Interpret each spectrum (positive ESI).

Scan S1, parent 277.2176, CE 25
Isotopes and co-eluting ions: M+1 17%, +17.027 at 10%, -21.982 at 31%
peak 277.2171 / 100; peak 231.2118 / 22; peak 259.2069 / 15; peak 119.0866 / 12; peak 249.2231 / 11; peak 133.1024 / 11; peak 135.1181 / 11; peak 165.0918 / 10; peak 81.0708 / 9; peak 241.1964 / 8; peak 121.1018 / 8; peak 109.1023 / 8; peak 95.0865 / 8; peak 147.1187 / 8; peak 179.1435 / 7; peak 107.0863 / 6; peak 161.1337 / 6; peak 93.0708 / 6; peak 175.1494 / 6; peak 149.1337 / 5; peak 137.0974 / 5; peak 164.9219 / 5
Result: Composition C18H29O2+; not identified further. Eluted at 7.5 min.
Fragment ions: 81.0708 C6H9+ | 93.0708 C7H9+ | 95.0865 C7H11+ | 107.0863 C8H11+ | 109.1023 C8H13+ | 119.0866 C9H11+ | 121.1018 C9H13+ | 133.1024 C10H13+ | 135.1181 C10H15+ | 137.0974 C9H13O+ | 147.1187 C11H15+ | 149.1337 C11H17+ | 161.1337 C12H17+ | 165.0918 C10H13O2+ | 175.1494 C13H19+ | 231.2118 C17H27+ (loss of CH2O2) | 241.1964 C18H25+ (loss of 2 H2O) | 249.2231 C17H29O+ (loss of CO) | 259.2069 C18H27O+ (loss of H2O) | 277.2171 C18H29O2+ precursor

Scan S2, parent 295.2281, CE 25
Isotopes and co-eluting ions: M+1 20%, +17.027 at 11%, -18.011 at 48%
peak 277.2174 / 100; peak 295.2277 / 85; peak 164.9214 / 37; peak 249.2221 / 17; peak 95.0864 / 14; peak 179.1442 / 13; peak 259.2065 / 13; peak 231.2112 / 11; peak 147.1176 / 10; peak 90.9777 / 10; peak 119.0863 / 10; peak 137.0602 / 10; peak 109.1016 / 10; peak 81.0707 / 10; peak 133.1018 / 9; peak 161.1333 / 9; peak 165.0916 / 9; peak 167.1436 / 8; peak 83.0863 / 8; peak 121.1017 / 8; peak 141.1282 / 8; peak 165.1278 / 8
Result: Composition C18H31O3+; not identified further. Eluted at 7.5 min.
Fragment ions: 81.0707 C6H9+ | 83.0863 C6H11+ | 95.0864 C7H11+ | 109.1016 C8H13+ | 119.0863 C9H11+ | 121.1017 C9H13+ | 133.1018 C10H13+ | 137.0602 C8H9O2+ | 141.1282 C9H17O+ | 147.1176 C11H15+ | 161.1333 C12H17+ | 165.0916 C10H13O2+ | 165.1278 C11H17O+ | 167.1436 C11H19O+ | 179.1442 C12H19O+ | 277.2174 C18H29O2+ (loss of H2O) | 295.2277 C18H31O3+ precursor

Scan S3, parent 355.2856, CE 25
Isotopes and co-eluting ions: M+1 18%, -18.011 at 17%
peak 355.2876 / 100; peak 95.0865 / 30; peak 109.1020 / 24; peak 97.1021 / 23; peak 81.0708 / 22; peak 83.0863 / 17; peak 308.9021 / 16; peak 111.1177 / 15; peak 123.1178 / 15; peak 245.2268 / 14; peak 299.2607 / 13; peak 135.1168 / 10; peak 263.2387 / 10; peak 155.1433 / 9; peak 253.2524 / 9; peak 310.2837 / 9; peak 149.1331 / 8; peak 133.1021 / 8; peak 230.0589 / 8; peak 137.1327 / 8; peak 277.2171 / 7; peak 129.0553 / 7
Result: Composition C21H39O4+; not identified further. Eluted at 7.3 min.
Fragment ions: 81.0708 C6H9+ | 83.0863 C6H11+ | 95.0865 C7H11+ | 97.1021 C7H13+ | 109.1020 C8H13+ | 111.1177 C8H15+ | 123.1178 C9H15+ | 129.0553 C6H9O3+ | 133.1021 C10H13+ | 137.1327 C10H17+ | 149.1331 C11H17+ | 263.2387 C18H31O+ (loss of C3H8O3) | 299.2607 C18H35O3+ (loss of C3H4O) | 355.2876 C21H39O4+ precursor

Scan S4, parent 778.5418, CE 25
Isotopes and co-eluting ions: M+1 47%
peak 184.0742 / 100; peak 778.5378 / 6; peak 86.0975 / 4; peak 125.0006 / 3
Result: C44H77NO8P+; most likely C44H76NO8P as [M+H]+. No structure assigned. Eluted at 7.5 min.
Fragment ions: 86.0975 C5H12N+ | 184.0742 C5H15NO4P+ | 778.5378 C44H77NO8P+ precursor

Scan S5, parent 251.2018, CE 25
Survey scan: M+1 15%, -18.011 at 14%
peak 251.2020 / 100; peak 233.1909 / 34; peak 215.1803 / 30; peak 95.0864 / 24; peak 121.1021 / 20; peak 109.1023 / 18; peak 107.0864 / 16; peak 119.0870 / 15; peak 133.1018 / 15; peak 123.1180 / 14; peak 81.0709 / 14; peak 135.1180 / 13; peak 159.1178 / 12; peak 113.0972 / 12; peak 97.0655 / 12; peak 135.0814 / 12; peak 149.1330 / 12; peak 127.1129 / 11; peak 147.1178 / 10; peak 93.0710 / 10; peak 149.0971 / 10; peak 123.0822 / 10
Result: Composition C16H27O2+; not identified further. Eluted at 7.5 min.
Fragment ions: 81.0709 C6H9+ | 93.0710 C7H9+ | 95.0864 C7H11+ | 97.0655 C6H9O+ | 107.0864 C8H11+ | 109.1023 C8H13+ | 113.0972 C7H13O+ | 119.0870 C9H11+ | 121.1021 C9H13+ | 123.0822 C8H11O+ | 123.1180 C9H15+ | 127.1129 C8H15O+ | 133.1018 C10H13+ | 135.0814 C9H11O+ | 135.1180 C10H15+ | 147.1178 C11H15+ | 149.0971 C10H13O+ | 149.1330 C11H17+ | 215.1803 C16H23+ (loss of 2 H2O) | 233.1909 C16H25O+ (loss of H2O) | 251.2020 C16H27O2+ precursor

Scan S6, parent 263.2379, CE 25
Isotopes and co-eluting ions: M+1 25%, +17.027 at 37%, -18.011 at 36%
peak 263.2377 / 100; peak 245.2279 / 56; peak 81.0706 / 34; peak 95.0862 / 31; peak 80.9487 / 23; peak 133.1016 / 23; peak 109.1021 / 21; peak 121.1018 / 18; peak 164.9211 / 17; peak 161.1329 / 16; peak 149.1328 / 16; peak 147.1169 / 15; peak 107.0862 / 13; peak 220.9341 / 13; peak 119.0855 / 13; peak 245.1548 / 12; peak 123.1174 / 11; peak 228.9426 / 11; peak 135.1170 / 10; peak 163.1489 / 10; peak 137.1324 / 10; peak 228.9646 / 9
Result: Composition C18H31O+; not identified further. Eluted at 7.4 min.
Fragment ions: 81.0706 C6H9+ | 95.0862 C7H11+ | 107.0862 C8H11+ | 109.1021 C8H13+ | 121.1018 C9H13+ | 123.1174 C9H15+ | 133.1016 C10H13+ | 135.1170 C10H15+ | 149.1328 C11H17+ | 161.1329 C12H17+ | 163.1489 C12H19+ | 245.2279 C18H29+ (loss of H2O) | 263.2377 C18H31O+ precursor

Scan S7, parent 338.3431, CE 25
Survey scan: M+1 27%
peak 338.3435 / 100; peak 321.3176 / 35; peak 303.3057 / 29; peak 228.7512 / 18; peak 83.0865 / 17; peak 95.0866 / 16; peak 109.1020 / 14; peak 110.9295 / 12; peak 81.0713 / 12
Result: Composition C22H44NO+; not identified further. Class: Fatty Acyls. Eluted at 7.5 min.
Fragment ions: 81.0713 C6H9+ | 83.0865 C6H11+ | 95.0866 C7H11+ | 109.1020 C8H13+ | 321.3176 C22H41O+ (loss of NH3) | 338.3435 C22H44NO+ precursor

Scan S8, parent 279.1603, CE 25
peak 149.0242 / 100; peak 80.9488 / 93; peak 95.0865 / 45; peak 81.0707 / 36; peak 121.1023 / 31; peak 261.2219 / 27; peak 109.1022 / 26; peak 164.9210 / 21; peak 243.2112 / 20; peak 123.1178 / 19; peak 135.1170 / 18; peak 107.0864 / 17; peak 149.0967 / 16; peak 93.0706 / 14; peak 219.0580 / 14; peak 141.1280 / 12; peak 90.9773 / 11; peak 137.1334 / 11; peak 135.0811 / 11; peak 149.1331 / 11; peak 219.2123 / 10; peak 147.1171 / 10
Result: Composition C16H23O4+; not identified further. Eluted at 7.3 min.
Fragment ions: 81.0707 C6H9+ | 93.0706 C7H9+ | 95.0865 C7H11+ | 107.0864 C8H11+ | 109.1022 C8H13+ | 121.1023 C9H13+ | 123.1178 C9H15+ | 135.0811 C9H11O+ | 135.1170 C10H15+ | 137.1334 C10H17+ | 141.1280 C9H17O+ | 147.1171 C11H15+ | 149.0242 C8H5O3+ | 149.0967 C10H13O+ | 149.1331 C11H17+

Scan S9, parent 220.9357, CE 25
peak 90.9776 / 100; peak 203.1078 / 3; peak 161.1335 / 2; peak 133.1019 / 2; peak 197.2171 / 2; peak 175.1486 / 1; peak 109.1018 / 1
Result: Not annotated. Eluted at 7.5 min.

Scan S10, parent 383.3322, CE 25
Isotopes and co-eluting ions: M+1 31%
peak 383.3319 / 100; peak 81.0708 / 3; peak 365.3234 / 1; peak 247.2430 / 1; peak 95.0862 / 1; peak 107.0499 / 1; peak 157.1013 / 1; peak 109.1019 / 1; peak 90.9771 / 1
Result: Composition C27H43O+; not identified further. Class: Steroids and steroid derivatives. Eluted at 7.4 min.
Fragment ions: 81.0708 C6H9+ | 95.0862 C7H11+ | 107.0499 C7H7O+ | 109.1019 C8H13+ | 365.3234 C27H41+ (loss of H2O) | 383.3319 C27H43O+ precursor

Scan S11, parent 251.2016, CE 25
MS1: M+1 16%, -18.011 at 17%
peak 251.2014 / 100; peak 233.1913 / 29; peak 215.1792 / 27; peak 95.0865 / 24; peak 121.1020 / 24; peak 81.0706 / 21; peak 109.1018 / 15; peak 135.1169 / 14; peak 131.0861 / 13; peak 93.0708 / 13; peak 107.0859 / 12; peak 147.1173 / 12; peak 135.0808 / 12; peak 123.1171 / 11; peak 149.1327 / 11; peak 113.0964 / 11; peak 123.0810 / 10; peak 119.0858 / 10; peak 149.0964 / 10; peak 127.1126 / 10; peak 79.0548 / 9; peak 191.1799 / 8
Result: Composition C16H27O2+; not identified further. Eluted at 7.4 min.
Fragment ions: 79.0548 C6H7+ | 81.0706 C6H9+ | 93.0708 C7H9+ | 95.0865 C7H11+ | 107.0859 C8H11+ | 109.1018 C8H13+ | 113.0964 C7H13O+ | 119.0858 C9H11+ | 121.1020 C9H13+ | 123.0810 C8H11O+ | 123.1171 C9H15+ | 127.1126 C8H15O+ | 131.0861 C10H11+ | 135.0808 C9H11O+ | 147.1173 C11H15+ | 149.0964 C10H13O+ | 149.1327 C11H17+ | 233.1913 C16H25O+ (loss of H2O) | 251.2014 C16H27O2+ precursor

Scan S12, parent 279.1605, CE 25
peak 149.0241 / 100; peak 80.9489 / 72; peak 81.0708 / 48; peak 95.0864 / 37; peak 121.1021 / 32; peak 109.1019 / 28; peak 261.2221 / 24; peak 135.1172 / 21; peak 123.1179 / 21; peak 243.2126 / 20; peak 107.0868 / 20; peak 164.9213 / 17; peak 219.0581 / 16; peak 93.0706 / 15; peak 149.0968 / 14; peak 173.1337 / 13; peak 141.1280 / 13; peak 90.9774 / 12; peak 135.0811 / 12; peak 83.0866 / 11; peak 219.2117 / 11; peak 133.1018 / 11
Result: C16H23O4+; most likely C16H22O4 as [M+H]+. No structure assigned. Eluted at 7.5 min.
Chance of each structure for C16H22O4 [M+H]+: 0.14 Dibutyl phthalate, CCCCOC(=O)c1ccccc1C(=O)OCCCC | 0.05 bis(prop-1-ynyl) decanedioate, CC#COC(=O)CCCCCCCCC(=O)OC#CC | 0.81 something else
Fragment ions: 81.0708 C6H9+ | 83.0866 C6H11+ | 93.0706 C7H9+ | 95.0864 C7H11+ | 107.0868 C8H11+ | 109.1019 C8H13+ | 121.1021 C9H13+ | 123.1179 C9H15+ | 133.1018 C10H13+ | 135.0811 C9H11O+ | 135.1172 C10H15+ | 141.1280 C9H17O+ | 149.0241 C8H5O3+ | 149.0968 C10H13O+ | 173.1337 C13H17+

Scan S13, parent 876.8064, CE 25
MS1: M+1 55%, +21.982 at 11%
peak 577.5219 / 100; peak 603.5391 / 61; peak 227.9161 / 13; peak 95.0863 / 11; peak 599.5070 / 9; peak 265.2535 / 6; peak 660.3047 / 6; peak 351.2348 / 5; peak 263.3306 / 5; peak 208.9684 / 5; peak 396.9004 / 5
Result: [M+NH4]+ of TG 52:2, C55H102O6 (rule-based lipid annotation). Sum composition; the individual chains are not resolved. Eluted at 7.3 min.
Fragment ions: 95.0863 C7H11+ | 351.2348 C24H31O2+ | 577.5219 C37H69O4+ | 603.5391 C39H71O4+

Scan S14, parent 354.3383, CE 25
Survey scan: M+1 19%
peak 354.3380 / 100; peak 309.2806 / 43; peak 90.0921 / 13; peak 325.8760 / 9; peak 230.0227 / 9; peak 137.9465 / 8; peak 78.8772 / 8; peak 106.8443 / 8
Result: C22H44NO2+; most likely C22H43NO2 as [M+H]+. No structure assigned. Class: Fatty Acyls. Eluted at 7.3 min.
Chance of each structure for C22H43NO2 [M+H]+: 0.11 2-(dimethylamino)ethyl (Z)-octadec-9-enoate, CCCCCCCCC=CCCCCCCCC(=O)OCCN(C)C | 0.04 1-(dimethylamino)ethyl (Z)-octadec-9-enoate, CCCCCCCCC=CCCCCCCCC(=O)OC(C)N(C)C | 0.85 something else
Fragment ions: 90.0921 C4H12NO+ | 309.2806 C20H37O2+ (loss of C2H7N) | 354.3380 C22H44NO2+ precursor

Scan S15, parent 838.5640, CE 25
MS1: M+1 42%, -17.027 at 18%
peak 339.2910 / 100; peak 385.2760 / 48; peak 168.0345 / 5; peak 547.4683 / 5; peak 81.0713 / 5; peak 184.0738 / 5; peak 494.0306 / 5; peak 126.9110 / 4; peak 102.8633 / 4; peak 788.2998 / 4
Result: Composition C46H81NO10P+; not identified further. Class: Glycerophospholipids. Eluted at 7.3 min.
Fragment ions: 81.0713 C6H9+ | 184.0738 C5H15NO4P+ | 339.2910 C21H39O3+

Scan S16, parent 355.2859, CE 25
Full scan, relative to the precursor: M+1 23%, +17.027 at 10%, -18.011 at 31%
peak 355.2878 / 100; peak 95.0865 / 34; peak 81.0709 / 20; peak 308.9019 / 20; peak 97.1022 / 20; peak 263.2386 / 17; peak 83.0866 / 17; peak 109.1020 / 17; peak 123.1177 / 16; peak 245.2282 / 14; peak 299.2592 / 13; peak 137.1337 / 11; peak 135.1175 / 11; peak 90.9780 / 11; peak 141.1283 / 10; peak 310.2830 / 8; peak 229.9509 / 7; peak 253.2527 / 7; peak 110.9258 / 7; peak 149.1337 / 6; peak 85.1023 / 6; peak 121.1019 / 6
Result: Composition C21H39O4+; not identified further. May be an in-source fragment. Eluted at 7.5 min.
Fragment ions: 81.0709 C6H9+ | 83.0866 C6H11+ | 85.1023 C6H13+ | 95.0865 C7H11+ | 97.1022 C7H13+ | 109.1020 C8H13+ | 121.1019 C9H13+ | 123.1177 C9H15+ | 135.1175 C10H15+ | 137.1337 C10H17+ | 141.1283 C9H17O+ | 149.1337 C11H17+ | 245.2282 C18H29+ | 263.2386 C18H31O+ (loss of C3H8O3) | 355.2878 C21H39O4+ precursor

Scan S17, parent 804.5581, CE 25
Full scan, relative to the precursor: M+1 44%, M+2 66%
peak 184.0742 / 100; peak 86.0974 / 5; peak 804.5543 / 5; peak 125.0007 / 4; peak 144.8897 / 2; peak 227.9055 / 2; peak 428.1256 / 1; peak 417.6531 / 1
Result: [M+H]+ of PC 38:7, C46H78NO8P (rule-based lipid annotation). Eluted at 7.5 min.
Fragment ions: 86.0974 C5H12N+ | 184.0742 C5H15NO4P+ | 804.5543 C46H79NO8P+ precursor

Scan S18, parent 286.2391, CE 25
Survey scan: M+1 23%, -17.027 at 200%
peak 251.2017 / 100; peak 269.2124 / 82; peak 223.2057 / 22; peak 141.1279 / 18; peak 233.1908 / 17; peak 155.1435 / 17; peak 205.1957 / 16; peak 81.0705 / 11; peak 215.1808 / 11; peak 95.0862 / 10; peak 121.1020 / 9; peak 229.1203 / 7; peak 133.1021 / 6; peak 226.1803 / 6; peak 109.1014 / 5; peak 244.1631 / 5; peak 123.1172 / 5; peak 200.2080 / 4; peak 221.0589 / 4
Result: C16H32NO3+; most likely C16H28O3 as [M+NH4]+. No structure assigned. Eluted at 7.3 min.
Fragment ions: 81.0705 C6H9+ | 95.0862 C7H11+ | 109.1014 C8H13+ | 121.1020 C9H13+ | 123.1172 C9H15+ | 133.1021 C10H13+ | 141.1279 C9H17O+ | 155.1435 C10H19O+ | 215.1808 C16H23+ (loss of H9NO3) | 251.2017 C16H27O2+ (loss of H2O + NH3) | 269.2124 C16H29O3+ (loss of NH3)

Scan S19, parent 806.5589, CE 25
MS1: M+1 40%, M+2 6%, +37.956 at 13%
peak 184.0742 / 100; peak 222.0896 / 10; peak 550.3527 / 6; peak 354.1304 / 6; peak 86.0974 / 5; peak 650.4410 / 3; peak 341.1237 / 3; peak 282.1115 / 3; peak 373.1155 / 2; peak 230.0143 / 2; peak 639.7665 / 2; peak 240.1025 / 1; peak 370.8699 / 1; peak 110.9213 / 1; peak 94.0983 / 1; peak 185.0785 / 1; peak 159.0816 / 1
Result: No annotation. Eluted at 7.3 min.

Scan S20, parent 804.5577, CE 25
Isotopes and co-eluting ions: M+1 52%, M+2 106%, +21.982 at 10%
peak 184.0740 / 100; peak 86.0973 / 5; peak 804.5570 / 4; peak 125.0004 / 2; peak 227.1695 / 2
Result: [M+H]+ of PC 38:7, C46H78NO8P. Eluted at 7.4 min.
Fragment ions: 86.0973 C5H12N+ | 184.0740 C5H15NO4P+ | 804.5570 C46H79NO8P+ precursor

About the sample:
Species: Mus musculus
Acquired on: Thermo Q Exactive Plus Orbitrap
Sample metadata: material: liver; time: 16 weeks; method: positive mode, reversed phase C18; treatment: high-fat diet; genotype: LBP overexpression knock-in (LBP KI/KI); chromatography: Reversed phase; ACQUITY UPLC CSH C18 (100 x 2.1mm,1.7um)
Title: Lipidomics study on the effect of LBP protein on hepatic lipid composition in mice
